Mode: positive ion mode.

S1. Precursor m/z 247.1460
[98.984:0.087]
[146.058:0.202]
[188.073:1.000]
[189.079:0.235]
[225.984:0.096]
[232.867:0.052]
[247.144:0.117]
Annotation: The ion is C14H19N2O2+. Confidence 0.99. Observed at 2.1 min.
Annotated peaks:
  146.058 = C9H8NO+
  188.073 = C11H10NO2+
  247.144 = C14H19N2O2+ precursor

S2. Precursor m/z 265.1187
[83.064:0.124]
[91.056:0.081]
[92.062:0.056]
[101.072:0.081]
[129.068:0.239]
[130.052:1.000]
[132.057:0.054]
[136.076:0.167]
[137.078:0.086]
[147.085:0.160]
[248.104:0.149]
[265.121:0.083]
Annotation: Formula C13H16N2O4, ion [M+H]+. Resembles Phenylacetylglutamine (NC(=O)CCC(NC(=O)Cc1ccccc1)C(=O)O) but not peak for peak; possibly an isomer. (Organic acids and derivatives / Carboxylic acids and derivatives). Observed at 2.2 min.
Annotated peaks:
  91.056 = C7H7+
  101.072 = C4H9N2O+
  129.068 = C5H9N2O2+
  130.052 = C5H8NO3+
  136.076 = C8H10NO+
  265.121 = C13H17N2O4+ precursor

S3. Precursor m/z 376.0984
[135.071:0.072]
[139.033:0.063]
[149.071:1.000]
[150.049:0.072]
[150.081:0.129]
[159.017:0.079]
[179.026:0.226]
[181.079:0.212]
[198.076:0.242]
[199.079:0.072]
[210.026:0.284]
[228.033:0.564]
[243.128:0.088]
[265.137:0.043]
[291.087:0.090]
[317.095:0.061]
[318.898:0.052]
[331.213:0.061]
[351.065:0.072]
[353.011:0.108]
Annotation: [M+H]+ of C17H17N3O5S: COc1ccc2nc(S(=O)Cc3ncc(C(=O)O)c(OC)c3C)[nH]c2c1. Class: Benzimidazoles. Confidence 1.00. Observed at 2.6 min.
Annotated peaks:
  139.033 = C6H7N2S+
  149.071 = C8H9N2O+ (piece *c1nc2ccc(OC)cc2[nH]1)
  179.026 = C8H7N2OS+
  181.079 = C9H13N2S+
  198.076 = C9H12NO4+
  228.033 = C9H10NO4S+ (piece *S(=O)Cc1ncc(C(=O)O)c(OC)c1C)
  317.095 = C16H17N2O3S+
Candidates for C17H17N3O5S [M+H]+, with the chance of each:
  100% COc1ccc2nc(S(=O)Cc3ncc(C(=O)O)c(OC)c3C)[nH]c2c1
  0% other

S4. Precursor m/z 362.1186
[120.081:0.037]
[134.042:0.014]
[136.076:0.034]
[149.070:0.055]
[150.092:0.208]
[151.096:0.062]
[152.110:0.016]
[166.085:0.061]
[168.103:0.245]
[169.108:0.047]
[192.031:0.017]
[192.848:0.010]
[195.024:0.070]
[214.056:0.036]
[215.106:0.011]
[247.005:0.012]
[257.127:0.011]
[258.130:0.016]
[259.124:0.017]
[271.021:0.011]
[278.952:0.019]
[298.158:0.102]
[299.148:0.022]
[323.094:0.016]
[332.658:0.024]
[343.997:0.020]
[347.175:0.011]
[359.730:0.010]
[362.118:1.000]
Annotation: [M+H]+ of C17H19N3O4S: Omeprazole sulfone, COc1ccc2nc(S(=O)(=O)Cc3ncc(C)c(OC)c3C)[nH]c2c1. Class: Benzimidazoles. Confidence 0.92. Observed at 3.0 min.
Annotated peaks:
  120.081 = C8H10N+
  136.076 = C8H10NO+ (piece *c1ncc(C)c(OC)c1C)
  149.070 = C8H9N2O+ (piece *c1nc2ccc(OC)cc2[nH]1)
  150.092 = C9H12NO+ (piece *Cc1ncc(C)c(OC)c1C)
  166.085 = C9H12NO2+
  168.103 = C9H14NO2+
  215.106 = C14H15O2+
  247.005 = C12H7O4S+
  257.127 = C15H17N2O2+
  259.124 = C15H19N2S+
  298.158 = C17H20N3O2+
  362.118 = C17H20N3O4S+ precursor
Candidates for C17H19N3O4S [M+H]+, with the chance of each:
  92% Omeprazole sulfone, COc1ccc2nc(S(=O)(=O)Cc3ncc(C)c(OC)c3C)[nH]c2c1
  8% other

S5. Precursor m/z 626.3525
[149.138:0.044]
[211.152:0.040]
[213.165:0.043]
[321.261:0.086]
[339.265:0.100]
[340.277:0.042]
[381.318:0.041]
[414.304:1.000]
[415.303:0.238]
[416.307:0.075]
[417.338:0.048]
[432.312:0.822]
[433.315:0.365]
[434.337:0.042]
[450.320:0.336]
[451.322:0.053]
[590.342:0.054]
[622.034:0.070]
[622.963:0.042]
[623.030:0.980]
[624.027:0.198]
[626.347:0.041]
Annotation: Ion C32H52NO11+, likely [M+H]+ of C32H51NO11; structure open. Class: Steroids and steroid derivatives. Confidence 0.95. Observed at 3.4 min.
Annotated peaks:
  213.165 = C16H21+
  339.265 = C24H35O+
  381.318 = C27H41O+
  414.304 = C26H40NO3+
  417.338 = C27H45O3+
  432.312 = C26H42NO4+
  450.320 = C26H44NO5+
  626.347 = C32H52NO11+ precursor
Candidates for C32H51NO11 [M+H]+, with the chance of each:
  23% Glycochenodeoxycholic acid 3-glucuronide, CC(CCC(=O)NCC(=O)O)C1CCC2C3C(O)CC4CC(OC5OC(C(=O)O)C(O)C(O)C5O)CCC4(C)C3CCC12C
  8% CC(CCC(=O)NCC(=O)O)C1CCC2C3CCC4CC(OC5OC(C(=O)O)C(O)C(O)C5O)CCC4(C)C3CC(O)C12C (in silico)
  69% other

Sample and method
Organism: Homo sapiens
Mass spectrometer: maXis
Preparation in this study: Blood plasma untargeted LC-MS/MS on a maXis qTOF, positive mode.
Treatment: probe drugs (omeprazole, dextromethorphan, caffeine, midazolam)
Method: LC-MS/MS positive mode maXis
Clinical group: before antibiotics
Material: blood plasma
Time: 300 min after dosing
Project: INN - Drug Metabolism Blood
Keywords: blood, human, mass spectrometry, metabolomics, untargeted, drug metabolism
